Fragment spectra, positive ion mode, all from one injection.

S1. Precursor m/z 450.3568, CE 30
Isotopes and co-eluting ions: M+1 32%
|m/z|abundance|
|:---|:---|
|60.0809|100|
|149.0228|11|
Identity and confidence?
Composition C27H48NO4+; not identified further. Retention 15.2 min.
Peak formulas, by exact mass: 60.0809 C3H10N+ | 149.0228 C8H5O3+

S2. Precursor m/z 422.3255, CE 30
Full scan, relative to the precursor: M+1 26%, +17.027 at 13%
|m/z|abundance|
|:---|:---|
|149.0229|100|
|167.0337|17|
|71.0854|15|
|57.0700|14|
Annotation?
C25H44NO4+; most likely C25H40O4 as [M+NH4]+. No structure assigned. Likely class: Benzene and substituted derivatives. Retention 15.2 min.
Peak formulas, by exact mass: 57.0700 C4H9+ | 71.0854 C5H11+ | 149.0229 C8H5O3+ | 167.0337 C8H7O4+

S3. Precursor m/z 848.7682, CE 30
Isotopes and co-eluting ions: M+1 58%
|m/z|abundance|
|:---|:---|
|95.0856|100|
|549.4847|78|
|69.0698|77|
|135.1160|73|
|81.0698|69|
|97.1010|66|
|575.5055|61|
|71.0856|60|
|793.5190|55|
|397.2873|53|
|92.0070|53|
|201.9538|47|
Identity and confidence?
C53H102NO6+; most likely C53H98O6 as [M+NH4]+. No structure assigned. Retention 15.2 min.
Peak formulas, by exact mass: 69.0698 C5H9+ | 71.0856 C5H11+ | 81.0698 C6H9+ | 95.0856 C7H11+ | 97.1010 C7H13+ | 135.1160 C10H15+ | 549.4847 C35H65O4+

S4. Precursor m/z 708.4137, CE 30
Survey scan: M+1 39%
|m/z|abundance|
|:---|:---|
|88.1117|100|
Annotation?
Unassigned. Retention 15.3 min.

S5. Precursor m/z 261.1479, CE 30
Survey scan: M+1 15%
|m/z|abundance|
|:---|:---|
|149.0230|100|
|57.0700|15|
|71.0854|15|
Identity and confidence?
Composition C16H21O3+; not identified further. Likely class: Benzene and substituted derivatives. Retention 15.3 min.
Peak formulas, by exact mass: 57.0700 C4H9+ | 71.0854 C5H11+ | 149.0230 C8H5O3+

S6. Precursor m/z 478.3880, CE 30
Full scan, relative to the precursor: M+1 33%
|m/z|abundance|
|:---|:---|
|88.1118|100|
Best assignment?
Composition C29H52NO4+; not identified further. Retention 15.3 min.
Peak formulas, by exact mass: 88.1118 C5H14N+

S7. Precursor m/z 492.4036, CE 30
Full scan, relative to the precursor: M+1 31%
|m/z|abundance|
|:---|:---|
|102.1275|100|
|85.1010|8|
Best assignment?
Tentative composition C30H54NO4+. Retention 15.3 min.
Peak formulas, by exact mass: 85.1010 C6H13+

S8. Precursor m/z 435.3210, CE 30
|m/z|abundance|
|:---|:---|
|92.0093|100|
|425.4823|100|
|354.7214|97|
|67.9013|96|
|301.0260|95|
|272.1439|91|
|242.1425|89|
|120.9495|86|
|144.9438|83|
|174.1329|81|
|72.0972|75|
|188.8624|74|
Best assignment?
Unassigned. Retention 15.3 min.

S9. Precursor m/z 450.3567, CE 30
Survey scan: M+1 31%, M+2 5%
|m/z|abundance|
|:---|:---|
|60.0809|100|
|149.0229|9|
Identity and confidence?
Composition C27H48NO4+; not identified further. Retention 15.3 min.
Peak formulas, by exact mass: 60.0809 C3H10N+ | 149.0229 C8H5O3+

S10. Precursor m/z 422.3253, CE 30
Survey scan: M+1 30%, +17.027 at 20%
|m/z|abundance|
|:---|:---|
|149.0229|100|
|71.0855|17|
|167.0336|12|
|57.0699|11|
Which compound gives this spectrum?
C25H44NO4+; most likely C25H40O4 as [M+NH4]+. No structure assigned. Retention 15.3 min.
Peak formulas, by exact mass: 57.0699 C4H9+ | 71.0855 C5H11+ | 149.0229 C8H5O3+ | 167.0336 C8H7O4+

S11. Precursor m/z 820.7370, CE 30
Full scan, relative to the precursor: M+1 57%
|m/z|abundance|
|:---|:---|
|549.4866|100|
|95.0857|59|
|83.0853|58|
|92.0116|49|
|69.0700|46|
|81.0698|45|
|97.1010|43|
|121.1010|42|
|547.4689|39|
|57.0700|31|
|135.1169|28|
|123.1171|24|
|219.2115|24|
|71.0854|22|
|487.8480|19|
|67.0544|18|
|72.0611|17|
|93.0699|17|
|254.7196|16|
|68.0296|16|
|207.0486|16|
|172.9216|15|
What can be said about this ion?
Lipid: TG 48:2 (C51H94O6, [M+NH4]+). Retention 15.3 min.
Peak formulas, by exact mass: 57.0700 C4H9+ | 67.0544 C5H7+ | 69.0700 C5H9+ | 71.0854 C5H11+ | 81.0698 C6H9+ | 83.0853 C6H11+ | 93.0699 C7H9+ | 95.0857 C7H11+ | 97.1010 C7H13+ | 121.1010 C9H13+ | 123.1171 C9H15+ | 135.1169 C10H15+ | 547.4689 C35H63O4+ | 549.4866 C35H65O4+

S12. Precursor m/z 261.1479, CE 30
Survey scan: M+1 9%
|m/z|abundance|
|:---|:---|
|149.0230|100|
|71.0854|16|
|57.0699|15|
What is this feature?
Composition C16H21O3+; not identified further. Likely class: Benzene and substituted derivatives. Retention 15.4 min.
Peak formulas, by exact mass: 57.0699 C4H9+ | 71.0854 C5H11+ | 149.0230 C8H5O3+

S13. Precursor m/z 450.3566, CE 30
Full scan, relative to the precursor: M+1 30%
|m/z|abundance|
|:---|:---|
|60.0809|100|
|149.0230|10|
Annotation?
Tentative composition C27H48NO4+. Retention 15.4 min.
Peak formulas, by exact mass: 60.0809 C3H10N+ | 149.0230 C8H5O3+

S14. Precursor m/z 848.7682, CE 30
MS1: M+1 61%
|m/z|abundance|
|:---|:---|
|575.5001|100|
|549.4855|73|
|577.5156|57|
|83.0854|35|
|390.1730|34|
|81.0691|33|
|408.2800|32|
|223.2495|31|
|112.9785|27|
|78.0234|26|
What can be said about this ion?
triacylglycerol; TG 50:2; C53H98O6; [M+NH4]+. Retention 15.5 min.
Peak formulas, by exact mass: 81.0691 C6H9+ | 83.0854 C6H11+ | 549.4855 C35H65O4+ | 575.5001 C37H67O4+ | 577.5156 C37H69O4+

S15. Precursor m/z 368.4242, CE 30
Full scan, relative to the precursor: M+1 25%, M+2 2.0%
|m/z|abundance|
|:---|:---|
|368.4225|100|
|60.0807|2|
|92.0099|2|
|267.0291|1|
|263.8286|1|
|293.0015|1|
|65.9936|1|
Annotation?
Unknown. Retention 15.5 min.

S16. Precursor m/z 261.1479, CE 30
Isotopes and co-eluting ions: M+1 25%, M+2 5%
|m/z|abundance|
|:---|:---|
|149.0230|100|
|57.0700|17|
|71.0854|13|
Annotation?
Composition C16H21O3+; not identified further. Retention 15.5 min.
Peak formulas, by exact mass: 57.0700 C4H9+ | 71.0854 C5H11+ | 149.0230 C8H5O3+

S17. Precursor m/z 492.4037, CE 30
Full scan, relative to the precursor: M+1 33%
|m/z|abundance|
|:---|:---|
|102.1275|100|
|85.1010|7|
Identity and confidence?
Tentative composition C30H54NO4+. Retention 15.5 min.
Peak formulas, by exact mass: 85.1010 C6H13+

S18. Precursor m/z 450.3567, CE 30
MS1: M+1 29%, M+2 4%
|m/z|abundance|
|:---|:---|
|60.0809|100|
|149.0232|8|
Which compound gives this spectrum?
Composition C27H48NO4+; not identified further. Retention 15.5 min.
Peak formulas, by exact mass: 60.0809 C3H10N+ | 149.0232 C8H5O3+

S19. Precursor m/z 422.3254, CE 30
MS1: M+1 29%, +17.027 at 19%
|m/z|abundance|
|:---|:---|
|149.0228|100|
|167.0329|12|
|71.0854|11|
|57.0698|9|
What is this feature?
C25H44NO4+; most likely C25H40O4 as [M+NH4]+. No structure assigned. Likely class: Benzene and substituted derivatives. Retention 15.5 min.
Peak formulas, by exact mass: 57.0698 C4H9+ | 71.0854 C5H11+ | 149.0228 C8H5O3+ | 167.0329 C8H7O4+

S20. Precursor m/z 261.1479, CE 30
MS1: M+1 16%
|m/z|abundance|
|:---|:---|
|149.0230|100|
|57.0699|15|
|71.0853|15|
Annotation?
Composition C16H21O3+; not identified further. Likely class: Benzene and substituted derivatives. Retention 15.6 min.
Peak formulas, by exact mass: 57.0699 C4H9+ | 71.0853 C5H11+ | 149.0230 C8H5O3+

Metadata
Sample origin: Mus musculus
Instrument: Thermo Q Exactive Orbitrap
Preparation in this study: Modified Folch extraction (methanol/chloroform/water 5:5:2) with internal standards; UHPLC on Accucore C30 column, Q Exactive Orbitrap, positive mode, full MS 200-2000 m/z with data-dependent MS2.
Run details: material: differentiated adipocytes (cultured cells); time: 96 h; dose: 100 uM; treatment: even-chain fatty acid mix (FA 16:0, FA 16:1(9Z)); strain: 3T3-L1; genotype: wild type
Study: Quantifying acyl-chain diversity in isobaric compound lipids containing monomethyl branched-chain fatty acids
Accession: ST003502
